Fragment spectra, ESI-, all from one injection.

{"spectrum_id": 1, "precursor_mz": 187.0068, "precursor_charge": "1-", "peak_mz": [187.0070, 125.0971, 107.0506, 80.9656, 79.9578], "relInt": [999, 256, 410, 41, 133], "label": ["precursor", "", "C7H7O- (SO3 lost)", "HO3S-", ""]}
Call: C7H7O4S-; most likely C7H8O4S as [M-H]-. No structure assigned.
Candidates for C7H8O4S [M-H]-, with the chance of each: o-cresol sulfate, Cc1ccccc1OS(=O)(=O)O: 0.10 | p-Cresol sulfate, Cc1ccc(OS(=O)(=O)O)cc1: 0.09 | (3-methylphenyl) hydrogen sulfate, Cc1cccc(OS(=O)(=O)O)c1: 0.04 | something else: 0.77

{"spectrum_id": 2, "precursor_mz": 436.2836, "precursor_charge": "1-", "peak_mz": [436.2841, 375.2314, 239.2384, 196.0384, 140.0121, 78.9597], "relInt": [999, 54, 74, 241, 99, 61], "label": ["precursor", "C19H36O5P- (C2H7NO lost)", "C16H31O-", "C5H11NO5P-", "C2H7NO4P-", "O3P-"]}
Call: Ion formula C21H43NO6P-; adduct and structure open. Class: Glycerophospholipids.

{"spectrum_id": 3, "precursor_mz": 816.5746, "precursor_charge": "1-", "peak_mz": [742.5394, 480.3091, 280.2361, 279.2327, 255.2329], "relInt": [179, 66, 36, 999, 310], "label": ["C41H77NO8P- (C3H6O2 lost)", "C23H47NO7P-", "", "C18H31O2-", "C16H31O2-"]}
Call: Lipid: PC 16:0_18:2 (C42H80NO8P, [M+CH3COO]-). Chain lengths come from the fragments; sn-positions and double-bond positions are open.

{"spectrum_id": 4, "precursor_mz": 303.2329, "precursor_charge": "1-", "peak_mz": [303.2329, 285.2220, 259.2430, 231.2117, 205.1962, 177.0918], "relInt": [999, 17, 117, 10, 34, 9], "label": ["precursor", "C20H29O- (H2O lost)", "C19H31- (CO2 lost)", "C17H27- (C3H4O2 lost)", "C15H25- (C5H6O2 lost)", "C11H13O2-"]}
Call: Ion formula C20H31O2-; adduct and structure open. Class: Fatty Acyls.

{"spectrum_id": 5, "precursor_mz": 327.2327, "precursor_charge": "1-", "peak_mz": [327.2330, 284.2461, 283.2429, 255.2117, 249.1859, 242.9859, 229.1959, 191.1807, 177.1647, 175.1491, 161.1335, 149.1335, 147.1180, 135.1180, 133.1024, 121.1022, 113.0973, 107.0870], "relInt": [999, 40, 936, 38, 55, 28, 225, 31, 55, 32, 37, 44, 31, 59, 30, 48, 33, 43], "label": ["precursor", "", "C21H31- (CO2 lost)", "C19H27- (C3H4O2 lost)", "C16H25O2- (C6H6 lost)", "", "C17H25- (C5H6O2 lost)", "C14H23-", "C13H21-", "C13H19-", "C12H17-", "C11H17-", "C11H15-", "C10H15-", "C10H13-", "C9H13-", "", "C8H11-"]}
Call: C22H32O2, [M-H]-: FA 22:6 or an isomer (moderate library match). Double-bond position and branching are not determined. (fatty acid).

{"spectrum_id": 6, "precursor_mz": 528.3100, "precursor_charge": "1-", "peak_mz": [482.2092, 383.7990, 331.2652, 329.6947, 218.1304, 196.0387, 175.0760, 153.9803, 126.9053, 109.9015], "relInt": [64, 64, 999, 87, 52, 90, 53, 62, 134, 66], "label": ["", "", "C22H35O2-", "", "", "C5H11NO5P-", "C11H11O2-", "", "", ""]}
Call: Fragments are those of a lysophosphatidylethanolamine. Mass fits LPE 22:4, C27H48NO7P, as [M-H]-.

{"spectrum_id": 7, "precursor_mz": 431.3169, "precursor_charge": "1-", "peak_mz": [431.3173, 331.2286], "relInt": [940, 999], "label": ["precursor", "C21H31O3-"]}
Call: Ion formula C27H43O4-; adduct and structure open.

{"spectrum_id": 8, "precursor_mz": 462.2995, "precursor_charge": "1-", "peak_mz": [462.2999, 401.2461, 265.2542, 217.0031, 196.0383, 152.9957, 140.0121, 78.9596], "relInt": [999, 47, 88, 27, 303, 9, 122, 66], "label": ["precursor", "C21H38O5P- (C2H7NO lost)", "C18H33O-", "", "C5H11NO5P-", "", "C2H7NO4P-", "O3P-"]}
Call: Ion formula C23H45NO6P-; adduct and structure open. Class: Glycerophospholipids.

{"spectrum_id": 9, "precursor_mz": 277.2177, "precursor_charge": "1-", "peak_mz": [277.2177, 275.2025, 259.2071, 233.2280], "relInt": [999, 6, 9, 16], "label": ["precursor", "", "C18H27O- (H2O lost)", "C17H29- (CO2 lost)"]}
Call: Ion formula C18H29O2-; adduct and structure open.

{"spectrum_id": 10, "precursor_mz": 844.6063, "precursor_charge": "1-", "peak_mz": [770.6295, 770.5696, 769.6254, 508.3396, 283.2641, 279.2327, 168.0430, 141.0170], "relInt": [36, 212, 44, 79, 323, 999, 42, 56], "label": ["", "C43H81NO8P- (C3H6O2 lost)", "", "C25H51NO7P-", "C18H35O2-", "C18H31O2-", "C4H11NO4P-", ""]}
Call: Lipid: PC 18:0_18:2 (C44H84NO8P, [M+CH3COO]-). Chain lengths come from the fragments; sn-positions and double-bond positions are open.

{"spectrum_id": 11, "precursor_mz": 461.3270, "precursor_charge": "1-", "peak_mz": [461.3268, 443.3156, 419.3540, 418.3404, 417.3375, 399.3260, 343.8507, 341.3572, 324.0819, 291.0677, 237.1495, 163.9354, 118.0781, 113.0970], "relInt": [999, 94, 82, 24, 290, 35, 17, 18, 19, 18, 16, 16, 20, 21], "label": ["precursor", "C28H43O4- (H2O lost)", "", "", "C27H45O3- (CO2 lost)", "C27H43O2- (CH2O3 lost)", "", "", "", "", "C14H21O3-", "", "", "C7H13O-"]}
Call: C28H45O5-; most likely C28H46O5 as [M-H]-. No structure assigned.

{"spectrum_id": 12, "precursor_mz": 868.6070, "precursor_charge": "1-", "peak_mz": [794.5707, 508.3415, 305.2492, 304.2371, 303.2336, 283.2647, 259.2432], "relInt": [152, 103, 37, 47, 999, 426, 55], "label": ["C45H81NO8P- (C3H6O2 lost)", "C25H51NO7P-", "", "", "C20H31O2-", "C18H35O2-", "C19H31-"]}
Call: phosphatidylcholine; PC 18:0_20:4; C46H84NO8P; [M+CH3COO]-.
